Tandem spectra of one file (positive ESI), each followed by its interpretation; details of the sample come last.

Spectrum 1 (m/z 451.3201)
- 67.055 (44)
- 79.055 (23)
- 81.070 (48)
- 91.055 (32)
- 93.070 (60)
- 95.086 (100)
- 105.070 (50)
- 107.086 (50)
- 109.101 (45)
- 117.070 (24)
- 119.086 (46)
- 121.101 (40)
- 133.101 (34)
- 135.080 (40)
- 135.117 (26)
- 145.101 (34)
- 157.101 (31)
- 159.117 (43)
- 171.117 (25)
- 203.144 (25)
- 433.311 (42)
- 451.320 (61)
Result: Level 3: related to the [M+H-H2O]+ ion of enoxolone, CC1(C(=O)O)CCC2(C)CCC3(C)C(=CC(=O)C4C5(C)CCC(O)C(C)(C)C5CCC43C)C2C1, with -H2 (-2.0157 Da). That gives C30H43O3+. The scaffold is a hypothesis. Energy setting: 27.5.
Peaks: m/z 67.055 C5H7+; m/z 79.055 C6H7+; m/z 81.070 C6H9+; m/z 91.055 C7H7+; m/z 93.070 C7H9+; m/z 95.086 C7H11+; m/z 105.070 C8H9+; m/z 107.086 C8H11+; m/z 109.101 C8H13+; m/z 117.070 C9H9+; m/z 119.086 C9H11+; m/z 121.101 C9H13+; m/z 133.101 C10H13+; m/z 135.080 C9H11O+; m/z 135.117 C10H15+; m/z 145.101 C11H13+; m/z 157.101 C12H13+; m/z 159.117 C12H15+; m/z 171.117 C13H15+; m/z 433.311 C30H41O2+; m/z 451.320 precursor

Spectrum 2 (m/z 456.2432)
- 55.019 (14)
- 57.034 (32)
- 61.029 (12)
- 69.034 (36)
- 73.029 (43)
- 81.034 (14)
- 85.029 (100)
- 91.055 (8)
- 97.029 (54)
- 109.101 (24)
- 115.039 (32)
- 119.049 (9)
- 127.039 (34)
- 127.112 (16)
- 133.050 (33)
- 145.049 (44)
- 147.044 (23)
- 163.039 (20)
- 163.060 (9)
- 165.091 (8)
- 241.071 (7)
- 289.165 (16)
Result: Likely formula C19H34O11 ([M+NH4]+, ion C19H38NO11+). Likely class: Fatty Acyls. Confidence 0.97. Energy setting: 27.5.
Chance of each structure for C19H34O11 [M+NH4]+: 0.21 CCCCCCCC(=O)OC1OC(COC2OCC(O)C(O)C2O)C(O)C(O)C1O (in silico); 0.79 not listed
Peaks: m/z 55.019 C3H3O+; m/z 57.034 C3H5O+; m/z 61.029 C2H5O2+; m/z 69.034 C4H5O+; m/z 73.029 C3H5O2+; m/z 81.034 C5H5O+; m/z 85.029 C4H5O2+; m/z 91.055 C7H7+; m/z 97.029 C5H5O2+; m/z 109.101 C8H13+; m/z 115.039 C5H7O3+; m/z 119.049 C8H7O+; m/z 127.039 C6H7O3+; m/z 127.112 C8H15O+; m/z 133.050 C5H9O4+; m/z 145.049 C6H9O4+; m/z 147.044 C9H7O2+; m/z 163.039 C9H7O3+; m/z 163.060 C6H11O5+; m/z 165.091 C10H13O2+; m/z 241.071 C11H13O6+; m/z 289.165 C14H25O6+

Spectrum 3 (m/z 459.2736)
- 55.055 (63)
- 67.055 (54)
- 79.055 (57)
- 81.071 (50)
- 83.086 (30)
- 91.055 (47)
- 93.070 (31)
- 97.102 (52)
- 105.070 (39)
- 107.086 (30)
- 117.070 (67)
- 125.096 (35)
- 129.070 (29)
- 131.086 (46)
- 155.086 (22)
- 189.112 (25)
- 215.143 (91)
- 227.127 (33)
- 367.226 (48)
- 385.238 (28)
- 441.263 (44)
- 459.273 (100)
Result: Ion formula C27H39O6+; adduct and structure open. Confidence 0.95. Energy setting: 27.5.
Peaks: m/z 55.055 C4H7+; m/z 67.055 C5H7+; m/z 79.055 C6H7+; m/z 81.071 C6H9+; m/z 83.086 C6H11+; m/z 91.055 C7H7+; m/z 93.070 C7H9+; m/z 97.102 C7H13+; m/z 105.070 C8H9+; m/z 107.086 C8H11+; m/z 117.070 C9H9+; m/z 125.096 C8H13O+; m/z 129.070 C10H9+; m/z 131.086 C10H11+; m/z 155.086 C12H11+; m/z 189.112 C9H17O4+; m/z 215.143 C15H19O+; m/z 227.127 C12H19O4+; m/z 367.226 C24H31O3+; m/z 385.238 C24H33O4+; m/z 441.263 C27H37O5+; m/z 459.273 precursor

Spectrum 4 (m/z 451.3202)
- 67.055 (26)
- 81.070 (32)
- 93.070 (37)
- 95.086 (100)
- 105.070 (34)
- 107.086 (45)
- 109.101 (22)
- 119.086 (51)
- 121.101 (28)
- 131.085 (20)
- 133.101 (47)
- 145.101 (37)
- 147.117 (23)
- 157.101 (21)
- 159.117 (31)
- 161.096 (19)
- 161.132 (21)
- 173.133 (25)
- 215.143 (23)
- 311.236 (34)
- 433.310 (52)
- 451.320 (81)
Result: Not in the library, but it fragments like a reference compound (CC1(C(=O)O)CCC2(C)CCC3(C)C(=C2C1)CC(=O)C1C2(C)CCC(=O)C(C)(C)C2CCC13C) offset by -18.0106 = -H2O. Ion formula C30H43O3+. Treat the relationship as a lead only. Energy setting: 27.5.
Peaks: m/z 67.055 C5H7+; m/z 81.070 C6H9+; m/z 93.070 C7H9+; m/z 95.086 C7H11+; m/z 105.070 C8H9+; m/z 107.086 C8H11+; m/z 109.101 C8H13+; m/z 119.086 C9H11+; m/z 121.101 C9H13+; m/z 131.085 C10H11+; m/z 133.101 C10H13+; m/z 145.101 C11H13+; m/z 147.117 C11H15+; m/z 157.101 C12H13+; m/z 159.117 C12H15+; m/z 161.096 C11H13O+; m/z 161.132 C12H17+; m/z 173.133 C13H17+; m/z 215.143 C15H19O+; m/z 433.310 C30H41O2+; m/z 451.320 precursor

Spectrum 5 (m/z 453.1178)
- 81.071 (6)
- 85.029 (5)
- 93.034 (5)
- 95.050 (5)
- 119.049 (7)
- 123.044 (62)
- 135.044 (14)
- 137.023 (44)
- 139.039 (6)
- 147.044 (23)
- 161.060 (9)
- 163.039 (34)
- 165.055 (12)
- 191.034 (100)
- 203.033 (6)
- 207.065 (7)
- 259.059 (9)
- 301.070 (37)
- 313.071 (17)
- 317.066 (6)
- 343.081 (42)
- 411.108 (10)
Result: Ion formula C24H21O9+; adduct and structure open. Confidence 1.00. Energy setting: 27.5.
Peaks: m/z 81.071 C6H9+; m/z 85.029 C4H5O2+; m/z 93.034 C6H5O+; m/z 95.050 C6H7O+; m/z 119.049 C8H7O+; m/z 123.044 C7H7O2+; m/z 135.044 C8H7O2+; m/z 137.023 C7H5O3+; m/z 139.039 C7H7O3+; m/z 147.044 C9H7O2+; m/z 161.060 C10H9O2+; m/z 163.039 C9H7O3+; m/z 165.055 C9H9O3+; m/z 191.034 C10H7O4+; m/z 203.033 C11H7O4+; m/z 207.065 C11H11O4+; m/z 259.059 C14H11O5+; m/z 301.070 C16H13O6+; m/z 313.071 C17H13O6+; m/z 317.066 C16H13O7+; m/z 343.081 C18H15O7+; m/z 411.108 C22H19O8+

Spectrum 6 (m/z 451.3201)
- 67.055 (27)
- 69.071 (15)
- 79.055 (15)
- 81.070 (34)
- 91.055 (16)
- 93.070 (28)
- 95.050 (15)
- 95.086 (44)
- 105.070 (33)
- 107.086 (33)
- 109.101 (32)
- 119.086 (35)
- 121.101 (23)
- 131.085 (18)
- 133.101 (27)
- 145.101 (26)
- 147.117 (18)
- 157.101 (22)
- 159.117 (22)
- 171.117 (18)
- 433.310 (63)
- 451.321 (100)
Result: Ion formula C30H43O3+; adduct and structure open. Confidence 1.00. Energy setting: 27.5.
Peaks: m/z 67.055 C5H7+; m/z 69.071 C5H9+; m/z 79.055 C6H7+; m/z 81.070 C6H9+; m/z 91.055 C7H7+; m/z 93.070 C7H9+; m/z 95.050 C6H7O+; m/z 95.086 C7H11+; m/z 105.070 C8H9+; m/z 107.086 C8H11+; m/z 109.101 C8H13+; m/z 119.086 C9H11+; m/z 121.101 C9H13+; m/z 131.085 C10H11+; m/z 133.101 C10H13+; m/z 145.101 C11H13+; m/z 147.117 C11H15+; m/z 157.101 C12H13+; m/z 159.117 C12H15+; m/z 171.117 C13H15+; m/z 433.310 C30H41O2+; m/z 451.321 precursor

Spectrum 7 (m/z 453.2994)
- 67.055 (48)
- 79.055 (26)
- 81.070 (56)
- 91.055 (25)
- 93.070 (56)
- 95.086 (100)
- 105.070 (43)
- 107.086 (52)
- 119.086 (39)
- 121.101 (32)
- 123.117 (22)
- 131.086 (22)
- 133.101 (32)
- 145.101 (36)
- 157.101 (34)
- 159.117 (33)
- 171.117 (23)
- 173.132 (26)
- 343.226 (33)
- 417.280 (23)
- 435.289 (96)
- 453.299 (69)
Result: Ion formula C29H41O4+; adduct and structure open. Confidence 0.98. Energy setting: 27.5.
Peaks: m/z 67.055 C5H7+; m/z 79.055 C6H7+; m/z 81.070 C6H9+; m/z 91.055 C7H7+; m/z 93.070 C7H9+; m/z 95.086 C7H11+; m/z 105.070 C8H9+; m/z 107.086 C8H11+; m/z 119.086 C9H11+; m/z 121.101 C9H13+; m/z 123.117 C9H15+; m/z 131.086 C10H11+; m/z 133.101 C10H13+; m/z 145.101 C11H13+; m/z 157.101 C12H13+; m/z 159.117 C12H15+; m/z 171.117 C13H15+; m/z 173.132 C13H17+; m/z 343.226 C22H31O3+; m/z 417.280 C29H37O2+; m/z 435.289 C29H39O3+; m/z 453.299 precursor

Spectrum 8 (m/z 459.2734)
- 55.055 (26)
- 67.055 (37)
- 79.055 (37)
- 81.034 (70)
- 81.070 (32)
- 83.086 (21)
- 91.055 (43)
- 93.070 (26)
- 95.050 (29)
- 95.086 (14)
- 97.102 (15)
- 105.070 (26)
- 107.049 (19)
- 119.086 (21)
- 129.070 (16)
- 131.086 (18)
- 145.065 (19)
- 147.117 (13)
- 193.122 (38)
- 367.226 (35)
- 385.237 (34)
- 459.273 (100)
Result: Ion formula C27H39O6+; adduct and structure open. Confidence 0.94. Energy setting: 27.5.
Peaks: m/z 55.055 C4H7+; m/z 67.055 C5H7+; m/z 79.055 C6H7+; m/z 81.034 C5H5O+; m/z 81.070 C6H9+; m/z 83.086 C6H11+; m/z 91.055 C7H7+; m/z 93.070 C7H9+; m/z 95.050 C6H7O+; m/z 95.086 C7H11+; m/z 97.102 C7H13+; m/z 105.070 C8H9+; m/z 107.049 C7H7O+; m/z 119.086 C9H11+; m/z 129.070 C10H9+; m/z 131.086 C10H11+; m/z 145.065 C10H9O+; m/z 147.117 C11H15+; m/z 193.122 C12H17O2+; m/z 367.226 C24H31O3+; m/z 385.237 C24H33O4+; m/z 459.273 precursor

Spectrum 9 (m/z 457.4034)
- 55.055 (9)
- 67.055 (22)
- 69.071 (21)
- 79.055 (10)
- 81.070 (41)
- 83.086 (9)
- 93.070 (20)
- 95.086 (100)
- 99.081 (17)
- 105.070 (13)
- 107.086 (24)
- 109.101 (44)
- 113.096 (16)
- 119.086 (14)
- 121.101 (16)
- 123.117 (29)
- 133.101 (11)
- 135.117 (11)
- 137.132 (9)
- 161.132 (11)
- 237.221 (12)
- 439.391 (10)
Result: Ion formula C31H53O2+; adduct and structure open. Confidence 0.99. Energy setting: 27.5.
Peaks: m/z 55.055 C4H7+; m/z 67.055 C5H7+; m/z 69.071 C5H9+; m/z 79.055 C6H7+; m/z 81.070 C6H9+; m/z 83.086 C6H11+; m/z 93.070 C7H9+; m/z 95.086 C7H11+; m/z 99.081 C6H11O+; m/z 105.070 C8H9+; m/z 107.086 C8H11+; m/z 109.101 C8H13+; m/z 113.096 C7H13O+; m/z 119.086 C9H11+; m/z 121.101 C9H13+; m/z 123.117 C9H15+; m/z 133.101 C10H13+; m/z 135.117 C10H15+; m/z 137.132 C10H17+; m/z 161.132 C12H17+; m/z 237.221 C16H29O+

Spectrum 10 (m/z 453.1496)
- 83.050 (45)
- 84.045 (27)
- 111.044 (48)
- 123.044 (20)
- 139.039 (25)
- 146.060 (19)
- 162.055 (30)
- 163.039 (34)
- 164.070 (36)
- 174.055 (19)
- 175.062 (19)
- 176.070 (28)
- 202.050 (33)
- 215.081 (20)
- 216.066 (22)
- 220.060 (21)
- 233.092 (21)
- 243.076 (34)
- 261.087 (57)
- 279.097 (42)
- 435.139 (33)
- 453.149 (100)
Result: Tentative composition C20H25N2O10+. Confidence 0.74. Energy setting: 27.5.
Peaks: m/z 83.050 C5H7O+; m/z 84.045 C4H6NO+; m/z 111.044 C6H7O2+; m/z 123.044 C7H7O2+; m/z 139.039 C7H7O3+; m/z 146.060 C9H8NO+; m/z 162.055 C9H8NO2+; m/z 163.039 C9H7O3+; m/z 164.070 C9H10NO2+; m/z 174.055 C10H8NO2+; m/z 176.070 C10H10NO2+; m/z 202.050 C11H8NO3+; m/z 215.081 C12H11N2O2+; m/z 216.066 C12H10NO3+; m/z 220.060 C11H10NO4+; m/z 233.092 C12H13N2O3+; m/z 243.076 C13H11N2O3+; m/z 261.087 C13H13N2O4+; m/z 279.097 C13H15N2O5+; m/z 435.139 C20H23N2O9+; m/z 453.149 precursor

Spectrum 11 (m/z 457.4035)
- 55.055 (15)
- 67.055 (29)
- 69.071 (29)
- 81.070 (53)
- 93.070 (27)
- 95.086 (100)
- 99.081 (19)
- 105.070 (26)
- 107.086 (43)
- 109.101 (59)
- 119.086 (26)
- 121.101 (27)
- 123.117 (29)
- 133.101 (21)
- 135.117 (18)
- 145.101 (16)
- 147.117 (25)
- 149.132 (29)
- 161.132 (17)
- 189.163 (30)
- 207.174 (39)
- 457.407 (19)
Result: Ion formula C31H53O2+; adduct and structure open. Confidence 0.99. Energy setting: 27.5.
Peaks: m/z 55.055 C4H7+; m/z 67.055 C5H7+; m/z 69.071 C5H9+; m/z 81.070 C6H9+; m/z 93.070 C7H9+; m/z 95.086 C7H11+; m/z 99.081 C6H11O+; m/z 105.070 C8H9+; m/z 107.086 C8H11+; m/z 109.101 C8H13+; m/z 119.086 C9H11+; m/z 121.101 C9H13+; m/z 123.117 C9H15+; m/z 133.101 C10H13+; m/z 135.117 C10H15+; m/z 145.101 C11H13+; m/z 147.117 C11H15+; m/z 149.132 C11H17+; m/z 161.132 C12H17+; m/z 189.163 C14H21+; m/z 207.174 C14H23O+; m/z 457.407 precursor

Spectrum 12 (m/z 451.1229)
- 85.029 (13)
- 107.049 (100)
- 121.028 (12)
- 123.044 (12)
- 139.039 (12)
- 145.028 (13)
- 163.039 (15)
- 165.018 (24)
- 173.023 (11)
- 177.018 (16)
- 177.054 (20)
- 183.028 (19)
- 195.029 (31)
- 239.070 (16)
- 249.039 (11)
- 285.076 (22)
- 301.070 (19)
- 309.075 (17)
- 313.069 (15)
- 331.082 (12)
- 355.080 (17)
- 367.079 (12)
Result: [M+H]+ of C21H22O11; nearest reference O=C1c2c(cc(O)c(C3OC(CO)C(O)C(O)C3O)c2O)OC(c2ccc(O)cc2)C1O, or a close isomer. Class: Flavonoids. Energy setting: 27.5.
Peaks: m/z 107.049 C7H7O+; m/z 121.028 C7H5O2+; m/z 123.044 C7H7O2+; m/z 139.039 C7H7O3+; m/z 163.039 C9H7O3+; m/z 165.018 C8H5O4+; m/z 177.018 C9H5O4+; m/z 183.028 C8H7O5+; m/z 195.029 C9H7O5+; m/z 239.070 C15H11O3+; m/z 249.039 C12H9O6+; m/z 285.076 C16H13O5+; m/z 301.070 C16H13O6+; m/z 309.075 C18H13O5+

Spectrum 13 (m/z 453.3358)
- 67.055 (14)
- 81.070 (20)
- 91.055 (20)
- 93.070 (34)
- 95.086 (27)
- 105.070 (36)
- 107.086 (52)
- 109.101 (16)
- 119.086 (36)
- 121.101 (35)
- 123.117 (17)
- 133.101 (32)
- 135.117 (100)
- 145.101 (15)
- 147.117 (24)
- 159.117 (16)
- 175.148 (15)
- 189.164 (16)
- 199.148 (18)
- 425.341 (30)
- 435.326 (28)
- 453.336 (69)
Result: Ion formula C30H45O3+; adduct and structure open. Likely class: Prenol lipids. Confidence 1.00. Energy setting: 27.5.
Peaks: m/z 67.055 C5H7+; m/z 81.070 C6H9+; m/z 91.055 C7H7+; m/z 93.070 C7H9+; m/z 95.086 C7H11+; m/z 105.070 C8H9+; m/z 107.086 C8H11+; m/z 109.101 C8H13+; m/z 119.086 C9H11+; m/z 121.101 C9H13+; m/z 123.117 C9H15+; m/z 133.101 C10H13+; m/z 135.117 C10H15+; m/z 145.101 C11H13+; m/z 147.117 C11H15+; m/z 159.117 C12H15+; m/z 175.148 C13H19+; m/z 189.164 C14H21+; m/z 199.148 C15H19+; m/z 425.341 C29H45O2+; m/z 435.326 C30H43O2+; m/z 453.336 precursor

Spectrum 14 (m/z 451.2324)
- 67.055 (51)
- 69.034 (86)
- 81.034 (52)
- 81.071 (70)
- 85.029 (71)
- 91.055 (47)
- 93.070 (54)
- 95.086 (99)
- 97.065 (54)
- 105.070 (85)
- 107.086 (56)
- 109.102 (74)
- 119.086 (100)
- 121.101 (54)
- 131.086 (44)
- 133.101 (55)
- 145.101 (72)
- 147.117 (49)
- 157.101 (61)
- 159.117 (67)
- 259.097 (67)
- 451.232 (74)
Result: Ion formula C24H35O8+; adduct and structure open. Confidence 0.95. Energy setting: 27.5.
Peaks: m/z 67.055 C5H7+; m/z 69.034 C4H5O+; m/z 81.034 C5H5O+; m/z 81.071 C6H9+; m/z 85.029 C4H5O2+; m/z 91.055 C7H7+; m/z 93.070 C7H9+; m/z 95.086 C7H11+; m/z 97.065 C6H9O+; m/z 105.070 C8H9+; m/z 107.086 C8H11+; m/z 109.102 C8H13+; m/z 119.086 C9H11+; m/z 121.101 C9H13+; m/z 131.086 C10H11+; m/z 133.101 C10H13+; m/z 145.101 C11H13+; m/z 147.117 C11H15+; m/z 157.101 C12H13+; m/z 159.117 C12H15+; m/z 259.097 C15H15O4+; m/z 451.232 precursor

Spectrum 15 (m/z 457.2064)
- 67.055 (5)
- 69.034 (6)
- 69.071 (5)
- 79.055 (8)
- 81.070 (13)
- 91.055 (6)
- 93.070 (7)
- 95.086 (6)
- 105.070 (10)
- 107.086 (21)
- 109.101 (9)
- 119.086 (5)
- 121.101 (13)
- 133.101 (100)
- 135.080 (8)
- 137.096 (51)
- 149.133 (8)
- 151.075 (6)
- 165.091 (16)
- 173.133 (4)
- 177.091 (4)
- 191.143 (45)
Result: Ion formula C22H33O10+; adduct and structure open. Likely class: Fatty Acyls. Confidence 0.98. Energy setting: 27.5.
Peaks: m/z 67.055 C5H7+; m/z 69.034 C4H5O+; m/z 69.071 C5H9+; m/z 79.055 C6H7+; m/z 81.070 C6H9+; m/z 91.055 C7H7+; m/z 93.070 C7H9+; m/z 95.086 C7H11+; m/z 105.070 C8H9+; m/z 107.086 C8H11+; m/z 109.101 C8H13+; m/z 119.086 C9H11+; m/z 121.101 C9H13+; m/z 133.101 C10H13+; m/z 135.080 C9H11O+; m/z 137.096 C9H13O+; m/z 149.133 C11H17+; m/z 151.075 C9H11O2+; m/z 165.091 C10H13O2+; m/z 173.133 C13H17+; m/z 177.091 C11H13O2+; m/z 191.143 C13H19O+

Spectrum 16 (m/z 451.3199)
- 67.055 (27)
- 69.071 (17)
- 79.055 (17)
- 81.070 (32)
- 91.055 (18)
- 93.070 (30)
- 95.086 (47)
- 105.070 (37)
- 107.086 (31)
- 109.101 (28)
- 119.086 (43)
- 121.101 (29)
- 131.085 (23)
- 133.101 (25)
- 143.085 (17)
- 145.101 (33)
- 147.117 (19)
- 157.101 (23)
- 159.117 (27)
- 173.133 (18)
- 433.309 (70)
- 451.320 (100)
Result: Level 3: related to the [M+H-H2O]+ ion of enoxolone, CC1(C(=O)O)CCC2(C)CCC3(C)C(=CC(=O)C4C5(C)CCC(O)C(C)(C)C5CCC43C)C2C1, with -H2 (-2.0157 Da). That gives C30H43O3+. The link is tentative. Energy setting: 27.5.
Peaks: m/z 67.055 C5H7+; m/z 69.071 C5H9+; m/z 79.055 C6H7+; m/z 81.070 C6H9+; m/z 91.055 C7H7+; m/z 93.070 C7H9+; m/z 95.086 C7H11+; m/z 105.070 C8H9+; m/z 107.086 C8H11+; m/z 109.101 C8H13+; m/z 119.086 C9H11+; m/z 121.101 C9H13+; m/z 131.085 C10H11+; m/z 133.101 C10H13+; m/z 143.085 C11H11+; m/z 145.101 C11H13+; m/z 147.117 C11H15+; m/z 157.101 C12H13+; m/z 159.117 C12H15+; m/z 173.133 C13H17+; m/z 433.309 C30H41O2+; m/z 451.320 precursor

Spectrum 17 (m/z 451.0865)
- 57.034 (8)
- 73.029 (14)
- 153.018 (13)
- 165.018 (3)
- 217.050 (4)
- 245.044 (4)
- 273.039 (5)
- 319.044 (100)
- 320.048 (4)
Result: Neutral formula C20H18O12 ([M+H]+); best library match Myricetin-3-O-xyloside, SMILES O=c1c(OC2OCC(O)C(O)C2O)c(-c2cc(O)c(O)c(O)c2)oc2cc(O)cc(O)c12. Isomers are not excluded. (Phenylpropanoids and polyketides / Flavonoids). Energy setting: 27.5.
Peaks: m/z 73.029 C3H5O2+; m/z 153.018 C7H5O4+; m/z 165.018 C8H5O4+; m/z 217.050 C12H9O4+; m/z 245.044 C13H9O5+; m/z 273.039 C14H9O6+; m/z 319.044 C15H11O8+

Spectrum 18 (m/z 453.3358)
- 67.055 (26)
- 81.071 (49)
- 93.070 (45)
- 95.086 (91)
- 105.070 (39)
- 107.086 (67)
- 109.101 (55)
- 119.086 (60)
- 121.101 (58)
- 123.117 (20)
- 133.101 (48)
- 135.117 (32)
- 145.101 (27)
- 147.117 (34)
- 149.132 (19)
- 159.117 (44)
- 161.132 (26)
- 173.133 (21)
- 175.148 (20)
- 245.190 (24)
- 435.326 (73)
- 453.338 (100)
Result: Ion formula C30H45O3+; adduct and structure open. Likely class: Prenol lipids. Confidence 1.00. Energy setting: 27.5.
Peaks: m/z 67.055 C5H7+; m/z 81.071 C6H9+; m/z 93.070 C7H9+; m/z 95.086 C7H11+; m/z 105.070 C8H9+; m/z 107.086 C8H11+; m/z 109.101 C8H13+; m/z 119.086 C9H11+; m/z 121.101 C9H13+; m/z 123.117 C9H15+; m/z 133.101 C10H13+; m/z 135.117 C10H15+; m/z 145.101 C11H13+; m/z 147.117 C11H15+; m/z 149.132 C11H17+; m/z 159.117 C12H15+; m/z 161.132 C12H17+; m/z 173.133 C13H17+; m/z 175.148 C13H19+; m/z 245.190 C17H25O+; m/z 435.326 C30H43O2+; m/z 453.338 precursor

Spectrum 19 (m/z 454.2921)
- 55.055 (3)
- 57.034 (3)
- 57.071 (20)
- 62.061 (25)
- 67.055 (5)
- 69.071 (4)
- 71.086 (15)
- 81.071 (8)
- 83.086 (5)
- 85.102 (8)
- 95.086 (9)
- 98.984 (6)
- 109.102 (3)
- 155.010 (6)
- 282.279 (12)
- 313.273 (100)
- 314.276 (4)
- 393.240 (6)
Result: lysophosphatidylethanolamine; LPE 16:0; C21H44NO7P; [M+H]+. Energy setting: 27.5.
Peaks: m/z 57.071 C4H9+; m/z 62.061 C2H8NO+; m/z 67.055 C5H7+; m/z 71.086 C5H11+; m/z 81.071 C6H9+; m/z 83.086 C6H11+; m/z 85.102 C6H13+; m/z 95.086 C7H11+; m/z 98.984 H4O4P+; m/z 155.010 C3H8O5P+; m/z 282.279 C18H36NO+; m/z 313.273 C19H37O3+; m/z 393.240 C19H38O6P+

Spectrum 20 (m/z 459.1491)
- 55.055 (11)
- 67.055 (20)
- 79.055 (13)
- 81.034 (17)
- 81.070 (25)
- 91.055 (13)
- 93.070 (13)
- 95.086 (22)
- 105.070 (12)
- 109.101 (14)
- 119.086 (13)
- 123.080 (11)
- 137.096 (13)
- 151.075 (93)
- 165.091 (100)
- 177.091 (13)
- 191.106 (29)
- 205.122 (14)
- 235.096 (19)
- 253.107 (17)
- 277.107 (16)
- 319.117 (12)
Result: Likely formula C20H26O12 ([M+H]+, ion C20H27O12+). Confidence 0.74. Energy setting: 27.5.
Chance of each structure for C20H26O12 [M+H]+: 0.11 CCOC(=O)C(Cc1cc(OC)ccc1OC)C(=O)OC1OC(C(=O)O)C(O)C(O)C1O (in silico); 0.89 not listed
Peaks: m/z 55.055 C4H7+; m/z 67.055 C5H7+; m/z 79.055 C6H7+; m/z 81.034 C5H5O+; m/z 81.070 C6H9+; m/z 91.055 C7H7+; m/z 93.070 C7H9+; m/z 95.086 C7H11+; m/z 105.070 C8H9+; m/z 109.101 C8H13+; m/z 119.086 C9H11+; m/z 123.080 C8H11O+; m/z 137.096 C9H13O+; m/z 151.075 C9H11O2+; m/z 165.091 C10H13O2+; m/z 177.091 C11H13O2+; m/z 191.106 C12H15O2+; m/z 205.122 C13H17O2+; m/z 235.096 C13H15O4+; m/z 253.107 C13H17O5+; m/z 277.107 C15H17O5+; m/z 319.117 C17H19O6+

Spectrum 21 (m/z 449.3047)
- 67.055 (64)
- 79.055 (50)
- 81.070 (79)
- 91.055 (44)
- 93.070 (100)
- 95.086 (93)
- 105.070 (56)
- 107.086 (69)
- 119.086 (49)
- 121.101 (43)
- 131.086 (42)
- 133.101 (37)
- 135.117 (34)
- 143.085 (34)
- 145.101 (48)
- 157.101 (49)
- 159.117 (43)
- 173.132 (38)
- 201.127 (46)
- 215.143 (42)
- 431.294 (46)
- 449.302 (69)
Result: Unassigned. Energy setting: 27.5.

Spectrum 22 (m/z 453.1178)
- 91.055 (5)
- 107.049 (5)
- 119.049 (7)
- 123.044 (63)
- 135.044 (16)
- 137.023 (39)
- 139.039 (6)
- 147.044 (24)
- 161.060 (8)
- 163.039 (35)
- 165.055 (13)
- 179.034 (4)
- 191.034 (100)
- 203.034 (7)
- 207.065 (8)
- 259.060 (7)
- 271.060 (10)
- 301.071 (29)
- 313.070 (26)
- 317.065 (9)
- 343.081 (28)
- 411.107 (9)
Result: Ion formula C24H21O9+; adduct and structure open. Confidence 1.00. Energy setting: 27.5.
Peaks: m/z 91.055 C7H7+; m/z 107.049 C7H7O+; m/z 119.049 C8H7O+; m/z 123.044 C7H7O2+; m/z 135.044 C8H7O2+; m/z 137.023 C7H5O3+; m/z 139.039 C7H7O3+; m/z 147.044 C9H7O2+; m/z 161.060 C10H9O2+; m/z 163.039 C9H7O3+; m/z 165.055 C9H9O3+; m/z 179.034 C9H7O4+; m/z 191.034 C10H7O4+; m/z 203.034 C11H7O4+; m/z 207.065 C11H11O4+; m/z 259.060 C14H11O5+; m/z 271.060 C15H11O5+; m/z 301.071 C16H13O6+; m/z 313.070 C17H13O6+; m/z 317.065 C16H13O7+; m/z 343.081 C18H15O7+; m/z 411.107 C22H19O8+

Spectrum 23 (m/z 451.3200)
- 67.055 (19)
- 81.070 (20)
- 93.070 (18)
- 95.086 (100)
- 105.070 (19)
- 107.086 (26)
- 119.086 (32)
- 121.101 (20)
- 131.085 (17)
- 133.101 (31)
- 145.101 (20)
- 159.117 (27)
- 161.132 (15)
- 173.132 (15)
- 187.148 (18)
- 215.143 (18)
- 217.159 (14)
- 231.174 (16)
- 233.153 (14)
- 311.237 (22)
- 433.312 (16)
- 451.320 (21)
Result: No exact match. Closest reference: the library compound, CC1(C(=O)O)CCC2(C)CCC3(C)C(=C2C1)CC(=O)C1C2(C)CCC(=O)C(C)(C)C2CCC13C ([M+H]+ 469.3312), shifted by -18.0106 (-H2O). That gives C30H43O3+. Likely change: water lost: an anhydro form, or an in-source dehydration ion of the same compound. Treat the relationship as a lead only. Energy setting: 27.5.
Peaks: m/z 67.055 C5H7+; m/z 81.070 C6H9+; m/z 93.070 C7H9+; m/z 95.086 C7H11+; m/z 105.070 C8H9+; m/z 107.086 C8H11+; m/z 119.086 C9H11+; m/z 121.101 C9H13+; m/z 131.085 C10H11+; m/z 133.101 C10H13+; m/z 145.101 C11H13+; m/z 159.117 C12H15+; m/z 161.132 C12H17+; m/z 173.132 C13H17+; m/z 187.148 C14H19+; m/z 215.143 C15H19O+; m/z 217.159 C15H21O+; m/z 451.320 precursor

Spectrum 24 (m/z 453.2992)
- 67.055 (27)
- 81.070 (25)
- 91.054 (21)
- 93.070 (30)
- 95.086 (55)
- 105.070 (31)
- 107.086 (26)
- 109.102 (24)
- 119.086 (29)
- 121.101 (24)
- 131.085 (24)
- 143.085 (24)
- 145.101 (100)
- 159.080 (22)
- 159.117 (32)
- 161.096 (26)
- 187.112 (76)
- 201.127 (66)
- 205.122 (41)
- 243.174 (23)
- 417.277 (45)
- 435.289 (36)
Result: Formula C29H40O4 ([M+H]+), rings plus double bonds: 10. No structure assigned. Energy setting: 27.5.
Peaks: m/z 67.055 C5H7+; m/z 81.070 C6H9+; m/z 91.054 C7H7+; m/z 93.070 C7H9+; m/z 95.086 C7H11+; m/z 105.070 C8H9+; m/z 107.086 C8H11+; m/z 109.102 C8H13+; m/z 119.086 C9H11+; m/z 121.101 C9H13+; m/z 131.085 C10H11+; m/z 143.085 C11H11+; m/z 145.101 C11H13+; m/z 159.080 C11H11O+; m/z 159.117 C12H15+; m/z 161.096 C11H13O+; m/z 187.112 C13H15O+; m/z 201.127 C14H17O+; m/z 205.122 C13H17O2+; m/z 243.174 C17H23O+; m/z 417.277 C29H37O2+; m/z 435.289 C29H39O3+

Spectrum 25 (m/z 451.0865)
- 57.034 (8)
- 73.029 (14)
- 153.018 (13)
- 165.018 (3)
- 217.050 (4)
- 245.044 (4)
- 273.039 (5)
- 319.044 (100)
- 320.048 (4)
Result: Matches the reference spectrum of Myricetin-3-O-xyloside. Formula C20H18O12, ion [M+H]+, structure c12cc(O)cc(O)c1c(=O)c(OC1OCC(O)C(O)C1O)c(-c1cc(O)c(O)c(O)c1)o2. Isomers are not excluded. (Phenylpropanoids and polyketides / Flavonoids). Energy setting: 27.5.
Peaks: m/z 73.029 C3H5O2+; m/z 153.018 C7H5O4+; m/z 165.018 C8H5O4+; m/z 217.050 C12H9O4+; m/z 245.044 C13H9O5+; m/z 273.039 C14H9O6+; m/z 319.044 C15H11O8+

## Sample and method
Study organism: Kadsura longipedunculata
MS platform: Q Exactive
Project: Reference metabolome of Kadsura longipedunculata, several tissues, redundant spectra removed
